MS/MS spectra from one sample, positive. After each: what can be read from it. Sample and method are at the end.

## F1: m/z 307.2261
MAJOR (> 20 %) | 67.0543 [C5H7+] 79.0541 [C6H7+] 81.0698 [C6H9+] 83.0854 [C6H11+] 95.0490 [C6H7O+] 95.0854 [C7H11+] 109.0646 [C7H9O+ (C12H22O2 lost)] 137.0596 [C8H9O2+ (C11H22O lost)] 165.1271 275.2002 307.2278 [C19H31O3+ (precursor)]
MODERATE (5–20 %) | 55.0545 [C4H7+] 69.0698 [C5H9+] 81.0334 [C5H5O+] 83.0490 [C5H7O+] 91.0541 [C7H7+] 93.0697 [C7H9+] 97.0648 [C6H9O+] 98.0598 105.0698 [C8H9+] 107.0854 [C8H11+] 109.1011 [C8H13+ (C11H18O3 lost)] 119.0853 [C9H11+ (C10H20O3 lost)] 121.1009 123.1167 [C9H15+ (C10H16O3 lost)] 131.0853 [C10H11+ (C9H20O3 lost)] 133.1009 145.1011 [C11H13+ (C8H18O3 lost)] 147.0801 [C10H11O+ (C9H20O2 lost)] 147.1165 157.1007 [C12H13+ (C7H18O3 lost)] 159.1167 [C12H15+ (C7H16O3 lost)] 161.1321 [C12H17+ (C7H14O3 lost)] 165.0909 [C10H13O2+ (C9H18O lost)] 173.0959 257.1893
ID: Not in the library, but it fragments like 14-(hydroxymethyl)-5,9-dimethyltetracyclo[11.2.1.0,.0,]hexadecan-5-ol (CC1(O)CCCC2(C)C1CCC13CC(CO)C(CCC12)C3) offset by +13.9793 = +O -H2. That gives C19H30O3 ([M+H]+). The link is tentative. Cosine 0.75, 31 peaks. Elutes at 388 s.

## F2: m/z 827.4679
MAJOR (> 20 %) | 177.0518 [C8H10NaO3+] 365.2075 [C22H30NaO3+] 425.2285 [C24H34NaO5+]
MODERATE (5–20 %) | 366.2108
MINOR (≤ 5 %) | 178.0551 271.1662 426.2321
ID: Ion formula C48H68NaO10+; adduct and structure open. Elutes at 398 s.

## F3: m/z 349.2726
MAJOR (> 20 %) | 67.0542 [C5H7+] 69.0698 [C5H9+] 81.0697 [C6H9+] 83.0854 [C6H11+] 93.0697 [C7H9+] 95.0854 [C7H11+] 97.1010 [C7H13+] 107.0854 [C8H11+] 109.1010 [C8H13+] 119.0853 [C9H11+] 121.1009 123.1166 [C9H15+] 133.1009 135.1166 [C10H15+] 137.1322 [C10H17+] 139.0751 [C8H11O2+] 147.1165 149.1322 [C11H17+] 157.0858 [C8H13O3+ (C14H24 lost)] 159.1164 [C12H15+ (C10H22O3 lost)] 161.1322 [C12H17+ (C10H20O3 lost)] 163.1477 [C12H19+ (C10H18O3 lost)] 177.1634 [C13H21+ (C9H16O3 lost)] 183.1013 [C10H15O3+ (C12H22 lost)] 187.1478 [C14H19+ (C8H18O3 lost)] 191.1792 [C14H23+ (C8H14O3 lost)] 203.1791 [C15H23+ (C7H14O3 lost)] 217.1946 [C16H25+ (C6H12O3 lost)] 219.2103 [C16H27+ (C6H10O3 lost)] 247.2416 [C18H31+ (C4H6O3 lost)] 257.2258 [C19H29+ (C3H8O3 lost)] 275.2361 [C19H31O+ (C3H6O2 lost)] 331.2630 [C22H35O2+ (H2O lost)] 349.2744 [C22H37O3+ (precursor)]
MODERATE (5–20 %) | 97.0647 [C6H9O+] 331.2257
ID: Ion formula C22H37O3+; adduct and structure open. Elutes at 410 s.

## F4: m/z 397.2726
MAJOR (> 20 %) | 81.0697 [C6H9+] 93.0697 [C7H9+] 95.0853 [C7H11+] 105.0697 [C8H9+] 161.1321 [C12H17+] 165.0907 [C10H13O2+]
MODERATE (5–20 %) | 67.0542 [C5H7+] 69.0698 [C5H9+] 83.0853 [C6H11+] 85.0646 [C5H9O+] 91.0541 [C7H7+] 97.1011 [C7H13+] 107.0853 [C8H11+] 109.1010 [C8H13+] 111.0803 [C7H11O+] 119.0853 [C9H11+] 121.1009 123.1164 [C9H15+] 133.1009 135.1165 [C10H15+] 145.1009 [C11H13+] 147.1165 149.0959 [C10H13O+] 149.1320 [C11H17+] 159.1166 [C12H15+] 166.0945 168.1016 173.1322 [C13H17+] 177.0907 [C11H13O2+] 191.1061 [C12H15O2+] 200.0914 201.1632 [C15H21+ (C11H16O3 lost)] 203.1059 [C13H15O2+ (C13H22O lost)] 205.1218 [C13H17O2+ (C13H20O lost)] 231.1373 [C15H19O2+ (C11H18O lost)] 397.2727 [C26H37O3+ (precursor)]
ID: Ion formula C26H37O3+; adduct and structure open. Elutes at 461 s.

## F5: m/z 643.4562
MAJOR (> 20 %) | 81.0698 [C6H9+] 95.0854 [C7H11+] 109.1010 [C8H13+] 149.0231 [C8H5O3+] 205.0490 [C11H9O4+] 257.2106 [C15H29O3+] 331.2248 349.2364 [C21H33O4+] 479.2630 624.4598
MODERATE (5–20 %) | 57.0337 [C3H5O+] 57.0701 [C4H9+] 67.0543 [C5H7+] 69.0698 [C5H9+] 71.0855 [C5H11+] 83.0854 [C6H11+] 93.0697 [C7H9+] 97.1010 [C7H13+] 107.0853 [C8H11+] 119.0854 [C9H11+] 121.1011 123.0437 [C7H7O2+] 123.1167 [C9H15+] 133.1012 135.1165 [C10H15+] 191.1787 [C14H23+] 221.1167 [C13H17O3+] 223.0596 [C11H11O5+] 259.2057 [C18H27O+] 270.1852 277.2166 [C18H29O2+] 288.1953 313.2148 [C21H29O2+] 607.4340 [C39H59O5+ (2 H2O lost)] 609.2678 625.4581
ID: Ion formula C39H63O7+; adduct and structure open. Elutes at 490 s.

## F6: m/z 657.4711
MAJOR (> 20 %) | 67.0542 [C5H7+] 69.0699 [C5H9+] 81.0697 [C6H9+] 93.0697 [C7H9+] 95.0490 [C6H7O+] 95.0854 [C7H11+] 107.0853 [C8H11+] 109.1010 [C8H13+] 119.0853 [C9H11+] 121.1010 123.0438 [C7H7O2+] 133.1009 135.1167 [C10H15+] 147.1166 149.1321 [C11H17+] 154.0495 155.0701 [C8H11O3+] 191.1791 [C14H23+] 203.1062 [C13H15O2+] 235.1319 [C14H19O3+] 259.1690 [C17H23O2+] 277.2169 313.2160 [C21H29O2+] 345.2412 [C22H33O3+] 363.2521 [C22H35O4+] 460.1285 621.4484 [C40H61O5+ (2 H2O lost)]
MODERATE (5–20 %) | 79.0540 [C6H7+] 83.0854 [C6H11+] 123.1165 [C9H15+] 189.1632 [C14H21+] 210.1121 259.2048 [C18H27O+] 295.2033 639.4619 [C40H63O6+ (H2O lost)] 657.4744 [C40H65O7+ (precursor)]
ID: Ion formula C40H65O7+; adduct and structure open. Elutes at 504 s.

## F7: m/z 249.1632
MAJOR (> 20 %) | 207.1164 [C16H15+ (C3H6 lost)] 249.1633 [C19H21+ (precursor)]
MODERATE (5–20 %) | 193.1009 [C15H13+ (C4H8 lost)] 234.1398 [C18H18+•]
MINOR (≤ 5 %) | 67.0540 69.0697 79.0539 81.0698 [C6H9+ (C13H12 lost)] 93.0696 95.0854 [C7H11+ (C12H10 lost)] 105.0698 [C8H9+ (C11H12 lost)] 107.0851 [C8H11+ (C11H10 lost)] 109.1009 119.0852 121.1008 143.0850 155.0854 [C12H11+ (C7H10 lost)] 157.1008 [C12H13+ (C7H8 lost)] 161.0957 167.0849 [C13H11+ (C6H10 lost)] 169.1012 178.0773 179.0849 [C14H11+ (C5H10 lost)] 181.1008 [C14H13+ (C5H8 lost)] 189.1634 193.1216 194.1084 195.1170 [C15H15+ (C4H6 lost)] 205.1007 208.1216 219.1164 [C17H15+ (C2H6 lost)] 220.1239 221.1320 [C17H17+ (C2H4 lost)] 222.1381 235.1469 [C18H19+ (CH2 lost)] 247.1476
ID: Ion formula C19H21+; adduct and structure open. Elutes at 524 s.

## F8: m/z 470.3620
MAJOR (> 20 %) | 81.0697 [C6H9+] 95.0854 [C7H11+] 109.1010 [C8H13+] 167.0699 [C9H11O3+]
MODERATE (5–20 %) | 57.0700 [C4H9+] 67.0543 [C5H7+] 69.0698 [C5H9+] 79.0542 [C6H7+] 83.0854 [C6H11+] 93.0698 [C7H9+] 97.1010 [C7H13+] 107.0852 [C8H11+] 121.1010 123.1166 [C9H15+] 135.1165 [C10H15+] 137.1324 [C10H17+] 141.0544 [C7H9O3+] 149.1322 [C11H17+] 163.1478 [C12H19+] 205.0853 [C12H13O3+] 207.1013 [C12H15O3+] 215.1057 [C14H15O2+] 233.1170 [C14H17O3+] 275.1631 [C17H23O3+ (C13H25N lost)] 425.3028 [C28H41O3+ (C2H7N lost)] 429.2738
MINOR (≤ 5 %) | 55.0545 [C4H7+] 119.0855 [C9H11+] 147.1167 168.0730 177.1631 [C13H21+] 181.0856 [C10H13O3+] 193.0864 [C11H13O3+] 205.1944 [C15H25+] 221.1169 [C13H17O3+] 259.2410 [C19H31+]
ID: Ion formula C30H48NO3+; adduct and structure open. Elutes at 551 s.

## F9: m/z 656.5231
MAJOR (> 20 %) | 67.0542 [C5H7+] 81.0697 [C6H9+] 95.0853 [C7H11+] 107.0853 [C8H11+] 109.1010 [C8H13+] 119.0853 [C9H11+] 121.1010 123.0438 [C7H7O2+] 135.1165 [C10H15+] 173.1169 [C9H17O3+] 191.1792 [C14H23+] 292.1536 [C16H22NO4+] 313.2153 [C21H29O2+] 331.2259 [C21H31O3+] 349.2363 [C21H33O4+] 383.2418 467.3720 [C28H51O5+ (C13H19N lost)] 471.4185 [C32H55O2+ (C9H15NO3 lost)] 570.4501 [C36H60NO4+ (C5H10O lost)] 593.4552 [C39H61O4+ (C2H9NO lost)] 611.4644 [C39H63O5+ (C2H7N lost)] 612.4623 [C38H62NO5+ (C3H8 lost)] 656.5252 [C41H70NO5+ (precursor)]
MODERATE (5–20 %) | 69.0698 [C5H9+] 71.0855 [C5H11+] 83.0853 [C6H11+] 93.0697 [C7H9+] 97.1010 [C7H13+] 123.1165 [C9H15+] 189.1634 [C14H21+] 198.1122 [C10H16NO3+] 203.1066 [C13H15O2+] 221.1164 [C13H17O3+] 295.2045 [C21H27O+] 304.1535 [C17H22NO4+] 351.2505
ID: Tentative composition C41H70NO5+. This ion alone may not settle the call. Elutes at 588 s.

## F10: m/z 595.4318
MAJOR (> 20 %) | 441.3690 [C28H50NaO2+ (C8H10O3 lost)] 595.4319 [C36H60NaO5+ (precursor)]
MODERATE (5–20 %) | 177.0518 [C8H10NaO3+] 442.3722
MINOR (≤ 5 %) | 55.0545 57.0700 67.0542 69.0698 [C5H9+] 71.0853 81.0697 [C6H9+] 83.0851 [C6H11+] 85.1010 93.0700 95.0854 [C7H11+] 97.1009 109.1010 [C8H13+] 114.0546 121.1009 123.0437 123.1166 157.0971 194.1179 195.1208 239.2352 264.2678 313.2716 339.2894 [C21H39O3+] 453.3072 454.3076
ID: Ion formula C36H60NaO5+; adduct and structure open. This ion alone may not settle the call. Elutes at 627 s.

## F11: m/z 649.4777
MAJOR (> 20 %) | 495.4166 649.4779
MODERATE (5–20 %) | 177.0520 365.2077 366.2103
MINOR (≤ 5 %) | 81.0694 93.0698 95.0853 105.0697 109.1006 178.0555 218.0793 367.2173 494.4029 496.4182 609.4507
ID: Unknown. Elutes at 652 s.

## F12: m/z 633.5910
MAJOR (> 20 %) | 62.0602 [C2H8NO+] 306.2784 [C20H36NO+] 308.2942 [C20H38NO+] 324.2887 [C20H38NO2+]
MODERATE (5–20 %) | 307.2831 326.3051 [C20H40NO2+]
MINOR (≤ 5 %) | 67.0543 95.0856 [C7H11+] 325.2900
ID: Tentative composition C40H77N2O3+. This ion alone may not settle the call. Elutes at 686 s.

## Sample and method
Source: Alternaria
MS platform: Q Exactive
Study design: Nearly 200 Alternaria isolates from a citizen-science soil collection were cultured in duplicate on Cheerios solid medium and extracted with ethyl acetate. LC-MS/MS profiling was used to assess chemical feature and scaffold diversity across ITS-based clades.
Material: fungal culture extract
Method: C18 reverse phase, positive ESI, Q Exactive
Time: 3 weeks
Extract: ethyl acetate
Dataset: Chemical and Genetic Fungal Diversity
Repository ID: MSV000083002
